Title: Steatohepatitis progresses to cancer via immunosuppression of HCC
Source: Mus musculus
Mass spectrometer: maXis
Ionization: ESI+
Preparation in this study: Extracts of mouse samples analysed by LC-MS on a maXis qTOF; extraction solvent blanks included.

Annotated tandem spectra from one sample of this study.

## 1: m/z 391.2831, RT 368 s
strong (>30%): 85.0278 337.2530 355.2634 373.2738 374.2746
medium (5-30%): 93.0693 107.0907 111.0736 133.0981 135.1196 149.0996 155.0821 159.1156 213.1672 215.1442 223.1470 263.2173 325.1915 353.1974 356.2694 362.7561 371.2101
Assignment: Fragments: 373.2738 C24H37O3+, 355.2634 C24H35O2+, 337.2530 C24H33O+, 85.0278 C4H5O2+. The ion is C24H39O4+. Class: Steroids and steroid derivatives.

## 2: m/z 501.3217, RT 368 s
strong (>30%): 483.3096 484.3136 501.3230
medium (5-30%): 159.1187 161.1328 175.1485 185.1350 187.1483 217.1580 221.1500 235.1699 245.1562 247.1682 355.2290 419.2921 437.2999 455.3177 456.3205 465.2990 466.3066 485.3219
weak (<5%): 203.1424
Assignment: The ion is C30H45O6+.

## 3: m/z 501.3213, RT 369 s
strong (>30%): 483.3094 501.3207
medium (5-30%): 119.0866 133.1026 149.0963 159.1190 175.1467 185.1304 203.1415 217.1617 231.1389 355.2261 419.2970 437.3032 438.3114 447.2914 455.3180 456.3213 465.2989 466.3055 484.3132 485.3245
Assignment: The ion is C30H45O6+.

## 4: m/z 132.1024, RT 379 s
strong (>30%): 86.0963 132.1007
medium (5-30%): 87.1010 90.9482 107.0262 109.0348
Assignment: Ion C6H14NO2+, likely [M+H]+ of C6H13NO2; structure open. Class: Carboxylic acids and derivatives.
Ranked candidates for C6H13NO2 [M+H]+: Leucine, CC(C)CC(N)C(=O)O 0.34; Isoleucine, CCC(C)C(N)C(=O)O 0.04; none of these 0.62

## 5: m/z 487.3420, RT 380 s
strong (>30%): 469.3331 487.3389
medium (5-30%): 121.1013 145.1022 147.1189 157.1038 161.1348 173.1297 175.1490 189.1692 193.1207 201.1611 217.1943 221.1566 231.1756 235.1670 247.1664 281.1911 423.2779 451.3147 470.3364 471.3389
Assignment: The ion is C30H47O5+.
Ranked candidates for C30H46O5 [M+H]+: Quillaic acid, CC1(C)CCC2(C(=O)O)C(O)CC3(C)C(=CCC4C5(C)CCC(O)C(C)(C=O)C5CCC43C)C2C1 0.09; actinidic acid, C=C1CCC2(C(=O)O)CCC3(C)C(=CCC4C5(C)CC(O)C(O)C(C)(CO)C5CCC43C)C2C1C 0.03; none of these 0.88

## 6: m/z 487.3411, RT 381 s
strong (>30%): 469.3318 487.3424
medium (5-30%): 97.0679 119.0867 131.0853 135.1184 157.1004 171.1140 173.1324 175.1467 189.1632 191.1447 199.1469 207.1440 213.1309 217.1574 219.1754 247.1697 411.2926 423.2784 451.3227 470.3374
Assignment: Fragment formulas: 469.3318 C30H45O4+, 451.3227 C30H43O3+. The ion is C30H47O5+.

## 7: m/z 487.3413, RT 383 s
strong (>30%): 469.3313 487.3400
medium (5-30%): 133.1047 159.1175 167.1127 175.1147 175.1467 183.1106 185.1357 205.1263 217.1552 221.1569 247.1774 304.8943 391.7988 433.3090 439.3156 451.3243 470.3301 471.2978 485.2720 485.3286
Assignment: The ion is C30H47O5+. Class: Steroids and steroid derivatives.
Ranked candidates for C30H46O5 [M+H]+: Quillaic acid, CC1(C)CCC2(C(=O)O)C(O)CC3(C)C(=CCC4C5(C)CCC(O)C(C)(C=O)C5CCC43C)C2C1 0.10; none of these 0.90

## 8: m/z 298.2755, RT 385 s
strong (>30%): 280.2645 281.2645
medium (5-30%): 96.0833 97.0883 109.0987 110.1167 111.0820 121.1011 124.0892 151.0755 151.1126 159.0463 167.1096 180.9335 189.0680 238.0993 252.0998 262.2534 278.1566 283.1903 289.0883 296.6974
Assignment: Assigned ions: 280.2645 C18H34NO+, 262.2534 C18H32N+, 151.1126 C10H15O+, 121.1011 C9H13+. The ion is C18H36NO2+.

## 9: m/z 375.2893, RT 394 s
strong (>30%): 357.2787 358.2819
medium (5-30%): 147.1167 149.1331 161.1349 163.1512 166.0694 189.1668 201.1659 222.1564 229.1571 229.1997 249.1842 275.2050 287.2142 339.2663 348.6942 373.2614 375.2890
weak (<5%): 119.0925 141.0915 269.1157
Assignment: Fragments: 357.2787 C24H37O2+, 339.2663 C24H35O+, 149.1331 C11H17+. The ion is C24H39O3+. Class: Steroids and steroid derivatives.

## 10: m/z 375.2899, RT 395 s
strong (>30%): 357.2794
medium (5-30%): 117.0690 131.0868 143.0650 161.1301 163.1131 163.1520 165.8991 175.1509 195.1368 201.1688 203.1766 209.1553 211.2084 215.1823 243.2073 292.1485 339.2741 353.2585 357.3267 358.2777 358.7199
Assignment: Fragments: 357.2794 C24H37O2+, 209.1553 C13H21O2+. The ion is C24H39O3+.

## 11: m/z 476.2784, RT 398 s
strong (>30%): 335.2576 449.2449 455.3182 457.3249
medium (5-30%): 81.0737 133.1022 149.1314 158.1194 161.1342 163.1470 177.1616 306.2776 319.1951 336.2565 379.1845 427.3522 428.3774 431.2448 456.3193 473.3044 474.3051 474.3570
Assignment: Fragment formulas: 335.2576 C21H35O3+, 306.2776 C20H36NO+, 133.1022 C10H13+. LPE 18:3, C23H42NO7P, [M+H]+; lysophosphatidylethanolamine by its class-specific fragments.

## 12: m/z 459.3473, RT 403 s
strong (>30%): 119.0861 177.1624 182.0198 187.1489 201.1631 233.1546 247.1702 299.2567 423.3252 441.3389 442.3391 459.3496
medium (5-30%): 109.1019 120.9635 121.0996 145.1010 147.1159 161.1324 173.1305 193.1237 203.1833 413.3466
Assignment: The ion is C29H47O4+.

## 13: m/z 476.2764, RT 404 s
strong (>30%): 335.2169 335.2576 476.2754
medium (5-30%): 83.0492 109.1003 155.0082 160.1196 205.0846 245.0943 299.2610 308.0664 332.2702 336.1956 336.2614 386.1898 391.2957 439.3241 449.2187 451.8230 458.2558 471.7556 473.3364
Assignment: Main product ions: 335.2576 C21H35O3+, 245.0943 C11H18O4P+, 83.0492 C5H7O+. lysophosphatidylethanolamine; LPE 18:3; C23H42NO7P; [M+H]+.

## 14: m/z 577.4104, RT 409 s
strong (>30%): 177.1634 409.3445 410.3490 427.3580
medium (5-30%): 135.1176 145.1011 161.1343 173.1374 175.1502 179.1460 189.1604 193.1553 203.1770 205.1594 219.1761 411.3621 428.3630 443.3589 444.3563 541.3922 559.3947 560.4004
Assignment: The ion is C34H57O7+.

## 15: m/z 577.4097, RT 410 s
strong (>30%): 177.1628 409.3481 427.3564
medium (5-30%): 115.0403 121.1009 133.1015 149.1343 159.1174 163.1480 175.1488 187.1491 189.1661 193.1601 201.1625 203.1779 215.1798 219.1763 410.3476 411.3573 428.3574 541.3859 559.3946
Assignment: The ion is C34H57O7+.

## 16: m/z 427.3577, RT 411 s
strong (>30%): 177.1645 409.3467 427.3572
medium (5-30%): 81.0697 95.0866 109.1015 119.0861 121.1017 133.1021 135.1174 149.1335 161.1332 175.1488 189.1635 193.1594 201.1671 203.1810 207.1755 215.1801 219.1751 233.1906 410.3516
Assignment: The ion is C29H47O2+. May be an in-source fragment of 14.

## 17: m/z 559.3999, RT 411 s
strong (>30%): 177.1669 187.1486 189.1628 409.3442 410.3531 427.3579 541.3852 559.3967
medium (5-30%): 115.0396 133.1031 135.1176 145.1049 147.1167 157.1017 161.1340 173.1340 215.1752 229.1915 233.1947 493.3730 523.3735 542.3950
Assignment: Fragment formulas: 427.3579 C29H47O2+, 409.3442 C29H45O+, 189.1628 C14H21+. The ion is C34H55O6+.
Ranked candidates for C34H54O6 [M+H]+: CCOC(=O)COC(=O)C12CCC(C)C(C)C1C1=CCC3C4(C)CC(O)C(O)C(C)(C)C4CCC3(C)C1(C)CC2 0.20; CCOC(=O)COC(=O)C12CCC(C)(C)CC1C1=CCC3C4(C)CC(O)C(O)C(C)(C)C4CCC3(C)C1(C)CC2 0.09; CC(=O)OCCOC(=O)C12CCC(C)(C)CC1C1=CCC3C4(C)CCC(O)C(C)(CO)C4CCC3(C)C1(C)CC2 0.04; none of these 0.67

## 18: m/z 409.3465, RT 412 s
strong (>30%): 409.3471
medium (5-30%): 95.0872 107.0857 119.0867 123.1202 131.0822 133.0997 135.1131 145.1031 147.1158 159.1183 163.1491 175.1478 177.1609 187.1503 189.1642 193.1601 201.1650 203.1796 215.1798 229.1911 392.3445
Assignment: The ion is C29H45O+.

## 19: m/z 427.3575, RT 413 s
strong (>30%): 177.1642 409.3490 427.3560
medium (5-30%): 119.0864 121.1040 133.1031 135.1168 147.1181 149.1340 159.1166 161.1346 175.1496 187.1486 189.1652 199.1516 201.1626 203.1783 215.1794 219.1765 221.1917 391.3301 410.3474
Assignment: The ion is C29H47O2+.

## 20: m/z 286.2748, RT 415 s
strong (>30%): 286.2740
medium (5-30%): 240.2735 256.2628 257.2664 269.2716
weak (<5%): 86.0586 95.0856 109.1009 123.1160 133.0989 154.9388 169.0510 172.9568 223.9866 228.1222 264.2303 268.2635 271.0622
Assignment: Fragment formulas: 268.2635 C17H34NO+, 256.2628 C16H34NO+. Ion C17H36NO2+, likely [M+H]+ of C17H35NO2; structure open.

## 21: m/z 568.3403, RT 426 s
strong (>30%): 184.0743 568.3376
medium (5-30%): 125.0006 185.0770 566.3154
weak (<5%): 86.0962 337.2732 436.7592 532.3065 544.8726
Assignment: The ion is C30H51NO7P+. Class: Glycerophospholipids.

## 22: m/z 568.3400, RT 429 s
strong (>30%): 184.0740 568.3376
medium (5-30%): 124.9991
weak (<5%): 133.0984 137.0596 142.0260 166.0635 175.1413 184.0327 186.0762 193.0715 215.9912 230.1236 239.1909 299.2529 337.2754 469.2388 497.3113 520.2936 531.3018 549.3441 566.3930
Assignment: Fragments: 184.0740 C5H15NO4P+, 124.9991 C2H6O4P+. lysophosphatidylcholine; LPC 22:6; C30H50NO7P; [M+H]+.

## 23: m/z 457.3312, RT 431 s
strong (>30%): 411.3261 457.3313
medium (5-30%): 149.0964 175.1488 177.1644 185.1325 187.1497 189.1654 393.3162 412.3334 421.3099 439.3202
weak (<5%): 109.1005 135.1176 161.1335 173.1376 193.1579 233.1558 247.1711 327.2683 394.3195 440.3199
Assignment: The ion is C29H45O4+.

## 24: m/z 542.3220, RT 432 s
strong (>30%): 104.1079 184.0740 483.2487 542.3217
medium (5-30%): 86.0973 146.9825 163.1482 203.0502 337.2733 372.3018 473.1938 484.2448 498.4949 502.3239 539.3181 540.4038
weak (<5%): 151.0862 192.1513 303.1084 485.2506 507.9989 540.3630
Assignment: Fragment formulas: 483.2487 C23H41NaO7P+, 104.1079 C5H14NO+. The ion is C26H50NNaO7P+.

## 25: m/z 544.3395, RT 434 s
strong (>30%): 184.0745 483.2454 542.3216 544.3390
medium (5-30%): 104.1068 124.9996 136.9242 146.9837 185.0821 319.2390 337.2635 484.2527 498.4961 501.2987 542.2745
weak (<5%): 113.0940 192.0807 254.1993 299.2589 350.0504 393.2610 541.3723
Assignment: Ion C28H51NO7P+, likely [M+H]+ of C28H50NO7P; structure open. Class: Glycerophospholipids.
